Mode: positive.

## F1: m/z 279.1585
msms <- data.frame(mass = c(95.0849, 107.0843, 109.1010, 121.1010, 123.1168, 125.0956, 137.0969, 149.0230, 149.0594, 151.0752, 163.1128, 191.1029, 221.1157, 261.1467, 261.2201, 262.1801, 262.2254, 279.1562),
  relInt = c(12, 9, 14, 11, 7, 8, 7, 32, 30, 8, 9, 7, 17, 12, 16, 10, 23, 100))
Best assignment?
Ion formula C16H23O4+; adduct and structure open. (p = 0.99). RT = 4.8 min.
Annotated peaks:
  279.1562 precursor
  151.0752 C9H11O2+ loss of C7H12O2
  149.0594 C9H9O2+ loss of C7H14O2
  149.0230 C8H5O3+ loss of C8H18O
  137.0969 C9H13O+ loss of C7H10O3
  125.0956 C8H13O+ loss of C8H10O3
  123.1168 C9H15+ loss of C7H8O4
  121.1010 C9H13+ loss of C7H10O4
  109.1010 C8H13+ loss of C8H10O4
  95.0849 C7H11+ loss of C9H12O4

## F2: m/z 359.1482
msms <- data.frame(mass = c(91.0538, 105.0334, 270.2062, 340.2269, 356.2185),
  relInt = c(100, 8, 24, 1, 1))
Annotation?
Ion formula C20H23O6+; adduct and structure open. (p = 0.94). RT = 5.1 min.
Annotated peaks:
  105.0334 C7H5O+
  91.0538 C7H7+

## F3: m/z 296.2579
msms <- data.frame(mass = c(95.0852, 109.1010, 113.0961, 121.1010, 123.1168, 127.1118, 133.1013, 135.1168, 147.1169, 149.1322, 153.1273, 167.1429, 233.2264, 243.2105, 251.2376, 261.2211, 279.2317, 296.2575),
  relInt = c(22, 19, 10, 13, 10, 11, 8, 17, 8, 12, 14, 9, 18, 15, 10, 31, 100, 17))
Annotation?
Ion formula C18H34NO2+; adduct and structure open. (p = 1.00). RT = 5.3 min.
Annotated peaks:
  296.2575 precursor
  279.2317 C18H31O2+ loss of NH3
  261.2211 C18H29O+ loss of H2O + NH3
  251.2376 C17H31O+ loss of CH3NO
  243.2105 C18H27+ loss of 2 H2O + NH3
  233.2264 C17H29+ loss of CH5NO2
  167.1429 C11H19O+ loss of C7H15NO
  153.1273 C10H17O+ loss of C8H17NO
  149.1322 C11H17+ loss of C7H17NO2
  147.1169 C11H15+ loss of C7H19NO2
  135.1168 C10H15+ loss of C8H19NO2
  133.1013 C10H13+ loss of C8H21NO2
  127.1118 C8H15O+ loss of C10H19NO
  123.1168 C9H15+ loss of C9H19NO2
  121.1010 C9H13+ loss of C9H21NO2
  113.0961 C7H13O+ loss of C11H21NO
  109.1010 C8H13+ loss of C10H21NO2
  95.0852 C7H11+

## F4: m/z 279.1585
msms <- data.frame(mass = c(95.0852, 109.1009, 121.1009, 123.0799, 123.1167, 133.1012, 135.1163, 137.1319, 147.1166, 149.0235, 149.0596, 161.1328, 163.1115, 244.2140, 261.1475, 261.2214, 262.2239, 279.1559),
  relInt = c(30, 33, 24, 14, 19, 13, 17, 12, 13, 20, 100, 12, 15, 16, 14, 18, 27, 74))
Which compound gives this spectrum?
Ion formula C16H23O4+; adduct and structure open. (p = 0.97). RT = 5.8 min.
Annotated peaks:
  279.1559 precursor
  261.1475 C16H21O3+ loss of H2O
  163.1115 C11H15O+ loss of C5H8O3
  161.1328 C12H17+ loss of C4H6O4
  149.0596 C9H9O2+ loss of C7H14O2
  149.0235 C8H5O3+ loss of C8H18O
  147.1166 C11H15+ loss of C5H8O4
  137.1319 C10H17+ loss of C6H6O4
  135.1163 C10H15+ loss of C6H8O4
  133.1012 C10H13+ loss of C6H10O4
  123.1167 C9H15+ loss of C7H8O4
  123.0799 C8H11O+ loss of C8H12O3
  121.1009 C9H13+ loss of C7H10O4
  109.1009 C8H13+ loss of C8H10O4
  95.0852 C7H11+ loss of C9H12O4

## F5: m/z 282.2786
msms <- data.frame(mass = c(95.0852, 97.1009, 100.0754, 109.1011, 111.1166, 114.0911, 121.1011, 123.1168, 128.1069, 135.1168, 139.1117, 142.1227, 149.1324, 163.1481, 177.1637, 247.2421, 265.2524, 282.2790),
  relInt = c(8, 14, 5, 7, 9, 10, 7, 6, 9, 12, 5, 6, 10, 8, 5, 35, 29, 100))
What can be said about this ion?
[M+H]+ of FA 18:1 amide, C18H35NO; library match, given at the level the spectrum supports. The chain is known only by its carbons and double bonds. RT = 6.8 min.
Annotated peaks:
  282.2790 precursor
  265.2524 C18H33O+ loss of NH3
  247.2421 C18H31+ loss of H2O + NH3
  149.1324 C11H17+ loss of C7H19NO
  142.1227 C8H16NO+ loss of C10H20
  139.1117 C9H15O+ loss of C9H21N
  135.1168 C10H15+ loss of C8H21NO
  128.1069 C7H14NO+ loss of C11H22
  123.1168 C9H15+ loss of C9H21NO
  121.1011 C9H13+ loss of C9H23NO
  114.0911 C6H12NO+ loss of C12H24
  111.1166 C8H15+ loss of C10H21NO
  109.1011 C8H13+ loss of C10H23NO
  100.0754 C5H10NO+ loss of C13H26
  97.1009 C7H13+ loss of C11H23NO
  95.0852 C7H11+ loss of C11H25NO

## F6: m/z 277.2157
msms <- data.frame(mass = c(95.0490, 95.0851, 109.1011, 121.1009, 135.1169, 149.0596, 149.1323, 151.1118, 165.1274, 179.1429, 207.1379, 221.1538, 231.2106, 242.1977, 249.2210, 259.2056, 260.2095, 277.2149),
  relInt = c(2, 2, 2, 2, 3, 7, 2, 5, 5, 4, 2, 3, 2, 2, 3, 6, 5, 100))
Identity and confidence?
Ion formula C18H29O2+; adduct and structure open. (p = 1.00). RT = 7.4 min.
Annotated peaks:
  277.2149 precursor
  259.2056 C18H27O+ loss of H2O
  249.2210 C17H29O+ loss of CO
  231.2106 C17H27+ loss of CH2O2
  221.1538 C14H21O2+ loss of C4H8
  207.1379 C13H19O2+ loss of C5H10
  179.1429 C12H19O+ loss of C6H10O
  165.1274 C11H17O+ loss of C7H12O
  151.1118 C10H15O+ loss of C8H14O
  149.1323 C11H17+ loss of C7H12O2
  149.0596 C9H9O2+ loss of C9H20
  135.1169 C10H15+ loss of C8H14O2
  121.1009 C9H13+ loss of C9H16O2
  109.1011 C8H13+ loss of C10H16O2
  95.0851 C7H11+ loss of C11H18O2
  95.0490 C6H7O+ loss of C12H22O

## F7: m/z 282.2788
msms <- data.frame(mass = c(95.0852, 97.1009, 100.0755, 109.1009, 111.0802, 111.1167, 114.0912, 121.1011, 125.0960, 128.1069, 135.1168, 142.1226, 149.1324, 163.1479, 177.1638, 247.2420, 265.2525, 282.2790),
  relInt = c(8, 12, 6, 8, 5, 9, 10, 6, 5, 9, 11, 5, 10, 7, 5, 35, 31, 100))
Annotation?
C18H35NO, seen as [M+H]+: FA 18:1 amide. RT = 7.8 min.
Annotated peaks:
  282.2790 precursor
  265.2525 C18H33O+ loss of NH3
  247.2420 C18H31+ loss of H2O + NH3
  149.1324 C11H17+ loss of C7H19NO
  142.1226 C8H16NO+ loss of C10H20
  135.1168 C10H15+ loss of C8H21NO
  128.1069 C7H14NO+ loss of C11H22
  125.0960 C8H13O+ loss of C10H23N
  121.1011 C9H13+ loss of C9H23NO
  114.0912 C6H12NO+ loss of C12H24
  111.1167 C8H15+ loss of C10H21NO
  111.0802 C7H11O+ loss of C11H25N
  109.1009 C8H13+ loss of C10H23NO
  100.0755 C5H10NO+ loss of C13H26
  97.1009 C7H13+ loss of C11H23NO
  95.0852 C7H11+ loss of C11H25NO

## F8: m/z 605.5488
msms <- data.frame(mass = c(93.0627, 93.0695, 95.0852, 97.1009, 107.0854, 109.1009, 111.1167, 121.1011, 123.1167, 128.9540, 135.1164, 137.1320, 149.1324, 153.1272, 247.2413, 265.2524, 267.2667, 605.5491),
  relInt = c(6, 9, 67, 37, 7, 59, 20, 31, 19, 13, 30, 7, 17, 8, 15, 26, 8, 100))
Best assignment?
C39H73O4+; most likely C39H74O5 as [M+H-H2O]+. No structure assigned. (p = 0.93). RT = 7.9 min.
Annotated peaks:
  605.5491 precursor
  265.2524 C18H33O+
  247.2413 C18H31+
  153.1272 C10H17O+
  149.1324 C11H17+
  137.1320 C10H17+
  135.1164 C10H15+
  123.1167 C9H15+
  121.1011 C9H13+
  111.1167 C8H15+
  109.1009 C8H13+
  107.0854 C8H11+
  97.1009 C7H13+
  95.0852 C7H11+
  93.0695 C7H9+

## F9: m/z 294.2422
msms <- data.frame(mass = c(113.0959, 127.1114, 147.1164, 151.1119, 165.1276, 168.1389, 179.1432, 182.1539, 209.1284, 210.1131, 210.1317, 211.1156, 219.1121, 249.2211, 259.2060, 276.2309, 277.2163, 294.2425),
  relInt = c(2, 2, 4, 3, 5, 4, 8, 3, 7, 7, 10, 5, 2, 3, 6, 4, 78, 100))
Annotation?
Ion formula C18H32NO2+; adduct and structure open. (p = 0.99). RT = 8.0 min.
Annotated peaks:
  294.2425 precursor
  277.2163 C18H29O2+ loss of NH3
  276.2309 C18H30NO+ loss of H2O
  259.2060 C18H27O+ loss of H2O + NH3
  179.1432 C12H19O+ loss of C6H13NO
  168.1389 C10H18NO+ loss of C8H14O
  165.1276 C11H17O+ loss of C7H15NO
  151.1119 C10H15O+ loss of C8H17NO
  147.1164 C11H15+ loss of C7H17NO2

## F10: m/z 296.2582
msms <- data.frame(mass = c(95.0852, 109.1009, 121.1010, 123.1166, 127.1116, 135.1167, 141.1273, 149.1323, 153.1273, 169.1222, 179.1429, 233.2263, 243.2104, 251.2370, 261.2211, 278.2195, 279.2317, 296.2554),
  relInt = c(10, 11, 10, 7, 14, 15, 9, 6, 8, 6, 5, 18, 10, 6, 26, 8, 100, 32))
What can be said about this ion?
Ion formula C18H34NO2+; adduct and structure open. (p = 1.00). RT = 8.5 min.
Annotated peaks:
  296.2554 precursor
  279.2317 C18H31O2+ loss of NH3
  261.2211 C18H29O+ loss of H2O + NH3
  251.2370 C17H31O+ loss of CH3NO
  243.2104 C18H27+ loss of 2 H2O + NH3
  233.2263 C17H29+ loss of CH5NO2
  179.1429 C12H19O+ loss of C6H15NO
  169.1222 C10H17O2+ loss of C8H17N
  153.1273 C10H17O+ loss of C8H17NO
  149.1323 C11H17+ loss of C7H17NO2
  141.1273 C9H17O+ loss of C9H17NO
  135.1167 C10H15+ loss of C8H19NO2
  127.1116 C8H15O+ loss of C10H19NO
  123.1166 C9H15+ loss of C9H19NO2
  121.1010 C9H13+ loss of C9H21NO2
  109.1009 C8H13+ loss of C10H21NO2
  95.0852 C7H11+

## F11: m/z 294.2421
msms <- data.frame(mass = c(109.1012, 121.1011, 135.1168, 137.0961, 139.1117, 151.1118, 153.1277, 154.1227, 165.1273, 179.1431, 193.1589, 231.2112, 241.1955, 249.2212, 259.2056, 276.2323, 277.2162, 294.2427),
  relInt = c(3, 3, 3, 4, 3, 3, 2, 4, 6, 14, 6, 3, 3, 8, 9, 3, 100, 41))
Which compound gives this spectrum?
Ion formula C18H32NO2+; adduct and structure open. (p = 1.00). RT = 9.1 min.
Annotated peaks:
  294.2427 precursor
  277.2162 C18H29O2+ loss of NH3
  259.2056 C18H27O+ loss of H2O + NH3
  249.2212 C17H29O+ loss of CH3NO
  193.1589 C13H21O+ loss of C5H11NO
  179.1431 C12H19O+ loss of C6H13NO
  165.1273 C11H17O+ loss of C7H15NO
  154.1227 C9H16NO+ loss of C9H16O
  137.0961 C9H13O+ loss of C9H19NO

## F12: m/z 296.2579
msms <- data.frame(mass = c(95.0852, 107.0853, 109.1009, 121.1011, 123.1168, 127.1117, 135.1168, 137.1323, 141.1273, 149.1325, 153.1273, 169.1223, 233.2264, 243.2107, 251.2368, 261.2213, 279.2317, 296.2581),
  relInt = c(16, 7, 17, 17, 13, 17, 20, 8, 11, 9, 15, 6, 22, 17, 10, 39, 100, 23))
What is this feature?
Ion formula C18H34NO2+; adduct and structure open. (p = 0.98). RT = 9.4 min.
Annotated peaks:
  296.2581 precursor
  279.2317 C18H31O2+ loss of NH3
  261.2213 C18H29O+ loss of H2O + NH3
  251.2368 C17H31O+ loss of CH3NO
  243.2107 C18H27+ loss of 2 H2O + NH3
  233.2264 C17H29+ loss of CH5NO2
  169.1223 C10H17O2+ loss of C8H17N
  153.1273 C10H17O+ loss of C8H17NO
  149.1325 C11H17+ loss of C7H17NO2
  141.1273 C9H17O+ loss of C9H17NO
  137.1323 C10H17+ loss of C8H17NO2
  135.1168 C10H15+ loss of C8H19NO2
  127.1117 C8H15O+ loss of C10H19NO
  123.1168 C9H15+ loss of C9H19NO2
  121.1011 C9H13+ loss of C9H21NO2
  109.1009 C8H13+ loss of C10H21NO2
  107.0853 C8H11+ loss of C10H23NO2
  95.0852 C7H11+

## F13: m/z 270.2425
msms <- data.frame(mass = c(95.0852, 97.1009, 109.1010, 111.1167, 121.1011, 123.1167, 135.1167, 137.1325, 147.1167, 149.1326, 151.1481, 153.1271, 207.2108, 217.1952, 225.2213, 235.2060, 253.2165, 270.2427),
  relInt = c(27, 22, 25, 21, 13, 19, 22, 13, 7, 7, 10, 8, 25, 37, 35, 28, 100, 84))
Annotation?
Ion formula C16H32NO2+; adduct and structure open. (p = 0.99). RT = 9.5 min.
Annotated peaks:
  270.2427 precursor
  253.2165 C16H29O2+ loss of NH3
  235.2060 C16H27O+ loss of H2O + NH3
  225.2213 C15H29O+ loss of CH3NO
  217.1952 C16H25+ loss of 2 H2O + NH3
  207.2108 C15H27+ loss of CH5NO2
  153.1271 C10H17O+ loss of C6H15NO
  151.1481 C11H19+ loss of C5H13NO2
  147.1167 C11H15+ loss of C5H17NO2
  137.1325 C10H17+ loss of C6H15NO2
  135.1167 C10H15+ loss of C6H17NO2
  123.1167 C9H15+ loss of C7H17NO2
  121.1011 C9H13+ loss of C7H19NO2
  111.1167 C8H15+ loss of C8H17NO2
  109.1010 C8H13+ loss of C8H19NO2
  97.1009 C7H13+ loss of C9H19NO2
  95.0852 C7H11+ loss of C9H21NO2

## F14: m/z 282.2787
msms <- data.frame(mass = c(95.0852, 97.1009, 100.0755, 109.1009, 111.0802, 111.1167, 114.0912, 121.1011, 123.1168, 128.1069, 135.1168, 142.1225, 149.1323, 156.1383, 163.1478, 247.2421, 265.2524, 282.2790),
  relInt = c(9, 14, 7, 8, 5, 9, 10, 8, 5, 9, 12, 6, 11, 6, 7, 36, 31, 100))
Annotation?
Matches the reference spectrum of FA 18:1 amide: C18H35NO, ion [M+H]+. Double-bond position and branching are not determined. RT = 10.0 min.
Annotated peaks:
  282.2790 precursor
  265.2524 C18H33O+ loss of NH3
  247.2421 C18H31+ loss of H2O + NH3
  156.1383 C9H18NO+ loss of C9H18
  149.1323 C11H17+ loss of C7H19NO
  142.1225 C8H16NO+ loss of C10H20
  135.1168 C10H15+ loss of C8H21NO
  128.1069 C7H14NO+ loss of C11H22
  123.1168 C9H15+ loss of C9H21NO
  121.1011 C9H13+ loss of C9H23NO
  114.0912 C6H12NO+ loss of C12H24
  111.1167 C8H15+ loss of C10H21NO
  111.0802 C7H11O+ loss of C11H25N
  109.1009 C8H13+ loss of C10H23NO
  100.0755 C5H10NO+ loss of C13H26
  97.1009 C7H13+ loss of C11H23NO
  95.0852 C7H11+ loss of C11H25NO

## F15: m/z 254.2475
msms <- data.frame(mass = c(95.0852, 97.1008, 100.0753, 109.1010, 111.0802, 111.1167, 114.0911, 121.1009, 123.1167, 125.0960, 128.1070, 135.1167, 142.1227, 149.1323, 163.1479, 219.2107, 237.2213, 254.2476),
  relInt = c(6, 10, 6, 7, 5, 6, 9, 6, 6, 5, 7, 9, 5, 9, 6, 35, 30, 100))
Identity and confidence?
C16H32NO+; most likely C16H31NO as [M+H]+. No structure assigned. (p = 0.91). RT = 10.2 min.
Annotated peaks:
  254.2476 precursor
  237.2213 C16H29O+ loss of NH3
  219.2107 C16H27+ loss of H2O + NH3
  142.1227 C8H16NO+ loss of C8H16
  135.1167 C10H15+ loss of C6H17NO
  128.1070 C7H14NO+ loss of C9H18
  125.0960 C8H13O+ loss of C8H19N
  123.1167 C9H15+ loss of C7H17NO
  121.1009 C9H13+ loss of C7H19NO
  114.0911 C6H12NO+ loss of C10H20
  111.1167 C8H15+ loss of C8H17NO
  111.0802 C7H11O+ loss of C9H21N
  109.1010 C8H13+ loss of C8H19NO
  100.0753 C5H10NO+ loss of C11H22
  97.1008 C7H13+ loss of C9H19NO
  95.0852 C7H11+ loss of C9H21NO

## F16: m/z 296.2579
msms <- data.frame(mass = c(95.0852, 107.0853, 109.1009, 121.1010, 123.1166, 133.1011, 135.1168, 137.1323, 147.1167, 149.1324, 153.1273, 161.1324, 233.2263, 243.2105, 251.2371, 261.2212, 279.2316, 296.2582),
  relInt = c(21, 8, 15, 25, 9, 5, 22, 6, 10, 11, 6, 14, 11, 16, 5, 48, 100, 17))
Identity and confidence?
Ion formula C18H34NO2+; adduct and structure open. (p = 1.00). RT = 10.4 min.
Annotated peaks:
  296.2582 precursor
  279.2316 C18H31O2+ loss of NH3
  261.2212 C18H29O+ loss of H2O + NH3
  251.2371 C17H31O+ loss of CH3NO
  243.2105 C18H27+ loss of 2 H2O + NH3
  233.2263 C17H29+ loss of CH5NO2
  161.1324 C12H17+ loss of C6H17NO2
  153.1273 C10H17O+ loss of C8H17NO
  149.1324 C11H17+ loss of C7H17NO2
  147.1167 C11H15+ loss of C7H19NO2
  137.1323 C10H17+ loss of C8H17NO2
  135.1168 C10H15+ loss of C8H19NO2
  133.1011 C10H13+ loss of C8H21NO2
  123.1166 C9H15+ loss of C9H19NO2
  121.1010 C9H13+ loss of C9H21NO2
  109.1009 C8H13+ loss of C10H21NO2
  107.0853 C8H11+ loss of C10H23NO2
  95.0852 C7H11+

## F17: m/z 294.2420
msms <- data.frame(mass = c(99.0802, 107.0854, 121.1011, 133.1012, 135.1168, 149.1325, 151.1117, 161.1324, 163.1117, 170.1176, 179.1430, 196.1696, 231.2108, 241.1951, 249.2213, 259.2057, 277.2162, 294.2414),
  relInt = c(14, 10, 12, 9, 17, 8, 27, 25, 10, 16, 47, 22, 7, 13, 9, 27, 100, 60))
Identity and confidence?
Ion formula C18H32NO2+; adduct and structure open. (p = 1.00). RT = 11.1 min.
Annotated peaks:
  294.2414 precursor
  277.2162 C18H29O2+ loss of NH3
  259.2057 C18H27O+ loss of H2O + NH3
  249.2213 C17H29O+ loss of CH3NO
  241.1951 C18H25+ loss of 2 H2O + NH3
  231.2108 C17H27+ loss of CH5NO2
  196.1696 C12H22NO+ loss of C6H10O
  179.1430 C12H19O+ loss of C6H13NO
  170.1176 C9H16NO2+ loss of C9H16
  163.1117 C11H15O+ loss of C7H17NO
  161.1324 C12H17+ loss of C6H15NO2
  151.1117 C10H15O+ loss of C8H17NO
  149.1325 C11H17+ loss of C7H15NO2
  135.1168 C10H15+ loss of C8H17NO2
  133.1012 C10H13+ loss of C8H19NO2
  121.1011 C9H13+ loss of C9H19NO2
  107.0854 C8H11+ loss of C10H21NO2
  99.0802 C6H11O+ loss of C12H21NO

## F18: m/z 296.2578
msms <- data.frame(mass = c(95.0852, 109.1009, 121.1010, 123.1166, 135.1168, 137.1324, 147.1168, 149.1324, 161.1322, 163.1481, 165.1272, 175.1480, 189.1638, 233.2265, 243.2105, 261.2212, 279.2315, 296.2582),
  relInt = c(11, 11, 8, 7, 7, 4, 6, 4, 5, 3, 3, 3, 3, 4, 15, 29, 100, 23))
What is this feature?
Ion formula C18H34NO2+; adduct and structure open. (p = 1.00). RT = 11.5 min.
Annotated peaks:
  296.2582 precursor
  279.2315 C18H31O2+ loss of NH3
  261.2212 C18H29O+ loss of H2O + NH3
  243.2105 C18H27+ loss of 2 H2O + NH3
  233.2265 C17H29+ loss of CH5NO2
  161.1322 C12H17+ loss of C6H17NO2
  149.1324 C11H17+ loss of C7H17NO2
  147.1168 C11H15+ loss of C7H19NO2
  135.1168 C10H15+ loss of C8H19NO2
  123.1166 C9H15+ loss of C9H19NO2
  121.1010 C9H13+ loss of C9H21NO2
  109.1009 C8H13+ loss of C10H21NO2
  95.0852 C7H11+

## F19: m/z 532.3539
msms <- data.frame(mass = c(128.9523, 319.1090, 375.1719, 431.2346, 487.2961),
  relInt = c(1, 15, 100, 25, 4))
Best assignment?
C31H51NO4P+ fits the precursor and fragments; [M+H]+ of C31H50NO4P. Structure not assigned. RT = 12.2 min.
Annotated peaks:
  487.2961 C29H44O4P+ loss of C2H7N
  431.2346 C25H36O4P+ loss of C6H15N
  375.1719 C21H28O4P+ loss of C10H23N
  319.1090 C17H20O4P+

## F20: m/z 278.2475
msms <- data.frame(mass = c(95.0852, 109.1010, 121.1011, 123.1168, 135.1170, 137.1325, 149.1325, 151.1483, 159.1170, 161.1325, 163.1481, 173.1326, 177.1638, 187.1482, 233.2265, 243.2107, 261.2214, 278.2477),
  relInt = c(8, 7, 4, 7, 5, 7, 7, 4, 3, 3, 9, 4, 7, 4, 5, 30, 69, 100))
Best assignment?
Ion formula C18H32NO+; adduct and structure open. (p = 0.98). RT = 12.3 min.
Annotated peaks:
  278.2477 precursor
  261.2214 C18H29O+ loss of NH3
  243.2107 C18H27+ loss of H2O + NH3
  233.2265 C17H29+ loss of CH3NO
  177.1638 C13H21+ loss of C5H11NO
  163.1481 C12H19+ loss of C6H13NO
  161.1325 C12H17+ loss of C6H15NO
  151.1483 C11H19+ loss of C7H13NO
  149.1325 C11H17+ loss of C7H15NO
  137.1325 C10H17+ loss of C8H15NO
  135.1170 C10H15+ loss of C8H17NO
  123.1168 C9H15+ loss of C9H17NO
  121.1011 C9H13+ loss of C9H19NO
  109.1010 C8H13+ loss of C10H19NO
  95.0852 C7H11+ loss of C11H21NO

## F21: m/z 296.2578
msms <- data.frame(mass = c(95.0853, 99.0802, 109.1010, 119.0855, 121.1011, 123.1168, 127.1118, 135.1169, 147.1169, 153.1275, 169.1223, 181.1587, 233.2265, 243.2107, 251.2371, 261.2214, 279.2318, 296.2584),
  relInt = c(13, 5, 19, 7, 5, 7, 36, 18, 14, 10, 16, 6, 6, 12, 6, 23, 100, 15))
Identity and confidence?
Ion formula C18H34NO2+; adduct and structure open. (p = 0.98). RT = 12.6 min.
Annotated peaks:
  296.2584 precursor
  279.2318 C18H31O2+ loss of NH3
  261.2214 C18H29O+ loss of H2O + NH3
  251.2371 C17H31O+ loss of CH3NO
  243.2107 C18H27+ loss of 2 H2O + NH3
  233.2265 C17H29+ loss of CH5NO2
  181.1587 C12H21O+ loss of C6H13NO
  169.1223 C10H17O2+ loss of C8H17N
  153.1275 C10H17O+ loss of C8H17NO
  147.1169 C11H15+ loss of C7H19NO2
  135.1169 C10H15+ loss of C8H19NO2
  127.1118 C8H15O+ loss of C10H19NO
  123.1168 C9H15+ loss of C9H19NO2
  121.1011 C9H13+ loss of C9H21NO2
  119.0855 C9H11+ loss of C9H23NO2
  109.1010 C8H13+ loss of C10H21NO2
  99.0802 C6H11O+ loss of C12H23NO
  95.0853 C7H11+

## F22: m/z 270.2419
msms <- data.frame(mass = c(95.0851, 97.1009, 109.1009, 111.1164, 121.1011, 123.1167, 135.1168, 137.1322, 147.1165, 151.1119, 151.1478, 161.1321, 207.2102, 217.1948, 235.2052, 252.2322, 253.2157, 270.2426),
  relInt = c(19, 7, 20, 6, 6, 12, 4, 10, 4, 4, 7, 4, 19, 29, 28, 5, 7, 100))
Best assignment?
Ion formula C16H32NO2+; adduct and structure open. (p = 0.99). RT = 12.7 min.
Annotated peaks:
  270.2426 precursor
  253.2157 C16H29O2+ loss of NH3
  252.2322 C16H30NO+ loss of H2O
  235.2052 C16H27O+ loss of H2O + NH3
  217.1948 C16H25+ loss of 2 H2O + NH3
  207.2102 C15H27+ loss of CH5NO2
  151.1478 C11H19+ loss of C5H13NO2
  147.1165 C11H15+ loss of C5H17NO2
  137.1322 C10H17+ loss of C6H15NO2
  135.1168 C10H15+ loss of C6H17NO2
  123.1167 C9H15+ loss of C7H17NO2
  121.1011 C9H13+ loss of C7H19NO2
  111.1164 C8H15+ loss of C8H17NO2
  109.1009 C8H13+ loss of C8H19NO2
  97.1009 C7H13+ loss of C9H19NO2
  95.0851 C7H11+ loss of C9H21NO2

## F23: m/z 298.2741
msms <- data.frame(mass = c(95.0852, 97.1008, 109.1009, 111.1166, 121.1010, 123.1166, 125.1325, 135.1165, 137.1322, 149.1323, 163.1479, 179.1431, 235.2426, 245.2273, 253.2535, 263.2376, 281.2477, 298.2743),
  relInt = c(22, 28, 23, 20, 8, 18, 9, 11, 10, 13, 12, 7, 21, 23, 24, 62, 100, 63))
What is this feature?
Ion formula C18H36NO2+; adduct and structure open. (p = 0.98). RT = 13.5 min.
Annotated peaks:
  298.2743 precursor
  281.2477 C18H33O2+ loss of NH3
  263.2376 C18H31O+ loss of H2O + NH3
  235.2426 C17H31+ loss of CH5NO2
  163.1479 C12H19+ loss of C6H17NO2
  149.1323 C11H17+ loss of C7H19NO2
  137.1322 C10H17+ loss of C8H19NO2
  135.1165 C10H15+ loss of C8H21NO2
  125.1325 C9H17+ loss of C9H19NO2
  123.1166 C9H15+ loss of C9H21NO2
  121.1010 C9H13+ loss of C9H23NO2
  111.1166 C8H15+ loss of C10H21NO2
  109.1009 C8H13+ loss of C10H23NO2
  97.1008 C7H13+
  95.0852 C7H11+

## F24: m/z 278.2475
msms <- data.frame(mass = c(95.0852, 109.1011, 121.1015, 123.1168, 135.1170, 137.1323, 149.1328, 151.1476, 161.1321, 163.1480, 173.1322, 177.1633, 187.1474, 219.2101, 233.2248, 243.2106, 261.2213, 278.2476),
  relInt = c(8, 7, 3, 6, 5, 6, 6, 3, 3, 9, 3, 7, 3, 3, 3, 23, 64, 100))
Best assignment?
Ion formula C18H32NO+; adduct and structure open. (p = 0.98). RT = 13.5 min.
Annotated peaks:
  278.2476 precursor
  261.2213 C18H29O+ loss of NH3
  243.2106 C18H27+ loss of H2O + NH3
  219.2101 C16H27+ loss of C2H5NO
  177.1633 C13H21+ loss of C5H11NO
  163.1480 C12H19+ loss of C6H13NO
  161.1321 C12H17+ loss of C6H15NO
  151.1476 C11H19+ loss of C7H13NO
  149.1328 C11H17+ loss of C7H15NO
  137.1323 C10H17+ loss of C8H15NO
  135.1170 C10H15+ loss of C8H17NO
  123.1168 C9H15+ loss of C9H17NO
  121.1015 C9H13+ loss of C9H19NO
  109.1011 C8H13+ loss of C10H19NO
  95.0852 C7H11+ loss of C11H21NO

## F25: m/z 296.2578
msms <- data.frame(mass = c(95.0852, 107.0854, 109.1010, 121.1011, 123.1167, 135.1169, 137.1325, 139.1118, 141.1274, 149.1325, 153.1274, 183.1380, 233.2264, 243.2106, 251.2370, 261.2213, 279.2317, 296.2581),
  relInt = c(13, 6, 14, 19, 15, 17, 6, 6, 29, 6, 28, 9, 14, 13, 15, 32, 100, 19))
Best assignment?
Ion formula C18H34NO2+; adduct and structure open. (p = 0.99). RT = 13.6 min.
Annotated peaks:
  296.2581 precursor
  279.2317 C18H31O2+ loss of NH3
  261.2213 C18H29O+ loss of H2O + NH3
  251.2370 C17H31O+ loss of CH3NO
  243.2106 C18H27+ loss of 2 H2O + NH3
  233.2264 C17H29+ loss of CH5NO2
  183.1380 C11H19O2+ loss of C7H15N
  153.1274 C10H17O+ loss of C8H17NO
  149.1325 C11H17+ loss of C7H17NO2
  141.1274 C9H17O+ loss of C9H17NO
  139.1118 C9H15O+ loss of C9H19NO
  137.1325 C10H17+ loss of C8H17NO2
  135.1169 C10H15+ loss of C8H19NO2
  123.1167 C9H15+ loss of C9H19NO2
  121.1011 C9H13+ loss of C9H21NO2
  109.1010 C8H13+ loss of C10H21NO2
  107.0854 C8H11+ loss of C10H23NO2
  95.0852 C7H11+

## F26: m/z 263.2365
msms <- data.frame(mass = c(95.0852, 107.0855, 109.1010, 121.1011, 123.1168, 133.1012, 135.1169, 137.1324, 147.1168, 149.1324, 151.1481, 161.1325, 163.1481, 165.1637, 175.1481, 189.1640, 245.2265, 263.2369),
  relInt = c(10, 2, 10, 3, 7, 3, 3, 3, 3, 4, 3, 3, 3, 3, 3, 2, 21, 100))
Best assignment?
Ion formula C18H31O+; adduct and structure open. (p = 1.00). RT = 13.6 min.
Annotated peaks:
  263.2369 precursor
  245.2265 C18H29+ loss of H2O
  189.1640 C14H21+ loss of C4H10O
  175.1481 C13H19+ loss of C5H12O
  165.1637 C12H21+ loss of C6H10O
  163.1481 C12H19+ loss of C6H12O
  161.1325 C12H17+ loss of C6H14O
  151.1481 C11H19+ loss of C7H12O
  149.1324 C11H17+ loss of C7H14O
  147.1168 C11H15+ loss of C7H16O
  137.1324 C10H17+ loss of C8H14O
  135.1169 C10H15+ loss of C8H16O
  133.1012 C10H13+ loss of C8H18O
  123.1168 C9H15+ loss of C9H16O
  121.1011 C9H13+ loss of C9H18O
  109.1010 C8H13+ loss of C10H18O
  107.0855 C8H11+ loss of C10H20O
  95.0852 C7H11+ loss of C11H20O

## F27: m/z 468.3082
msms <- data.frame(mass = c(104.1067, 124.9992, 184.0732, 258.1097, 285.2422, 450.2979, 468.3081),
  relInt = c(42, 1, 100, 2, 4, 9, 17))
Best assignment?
Level 3: LPC 14:0 | C22H46NO7P | [M+H]+. RT = 13.8 min.
Annotated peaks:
  468.3081 precursor
  450.2979 C22H45NO6P+ loss of H2O
  285.2422 C17H33O3+ loss of C5H14NO4P
  184.0732 C5H15NO4P+
  104.1067 C5H14NO+

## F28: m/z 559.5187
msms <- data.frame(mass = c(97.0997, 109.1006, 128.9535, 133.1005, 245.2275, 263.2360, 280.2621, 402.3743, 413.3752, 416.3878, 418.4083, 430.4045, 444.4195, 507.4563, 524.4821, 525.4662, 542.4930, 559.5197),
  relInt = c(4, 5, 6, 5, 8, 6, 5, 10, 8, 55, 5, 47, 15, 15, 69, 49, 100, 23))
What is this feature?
Tentative composition C36H67N2O2+. (p = 0.81). RT = 13.9 min.
Annotated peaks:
  559.5197 precursor
  542.4930 C36H64NO2+ loss of NH3
  524.4821 C36H62NO+ loss of H2O + NH3
  444.4195 C30H54NO+ loss of C6H13NO
  430.4045 C29H52NO+ loss of C7H15NO
  416.3878 C28H50NO+ loss of C8H17NO
  402.3743 C27H48NO+ loss of C9H19NO
  280.2621 C18H34NO+
  263.2360 C18H31O+
  133.1005 C10H13+
  109.1006 C8H13+

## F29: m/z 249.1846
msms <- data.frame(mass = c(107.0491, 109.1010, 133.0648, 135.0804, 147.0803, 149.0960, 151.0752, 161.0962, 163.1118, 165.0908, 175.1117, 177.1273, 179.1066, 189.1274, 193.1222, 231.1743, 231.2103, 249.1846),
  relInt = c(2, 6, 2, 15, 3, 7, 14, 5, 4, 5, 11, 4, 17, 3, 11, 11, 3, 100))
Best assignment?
C16H25O2+; most likely C16H24O2 as [M+H]+. No structure assigned. (p = 0.96). RT = 14.0 min.
Annotated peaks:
  249.1846 precursor
  231.1743 C16H23O+ loss of H2O
  193.1222 C12H17O2+ loss of C4H8
  189.1274 C13H17O+ loss of C3H8O
  179.1066 C11H15O2+ loss of C5H10
  177.1273 C12H17O+ loss of C4H8O
  175.1117 C12H15O+ loss of C4H10O
  165.0908 C10H13O2+ loss of C6H12
  163.1118 C11H15O+ loss of C5H10O
  161.0962 C11H13O+ loss of C5H12O
  151.0752 C9H11O2+ loss of C7H14
  149.0960 C10H13O+ loss of C6H12O
  147.0803 C10H11O+ loss of C6H14O
  135.0804 C9H11O+ loss of C7H14O
  133.0648 C9H9O+ loss of C7H16O
  109.1010 C8H13+ loss of C8H12O2
  107.0491 C7H7O+ loss of C9H18O

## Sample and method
Source: Homo sapiens
Instrument: LTQ Orbitrap Velos
Time: 3 hours
Method: lipidomics, positive mode
Material: Calu-3 2B4 cells
Treatment: icMERS-CoV infection
Data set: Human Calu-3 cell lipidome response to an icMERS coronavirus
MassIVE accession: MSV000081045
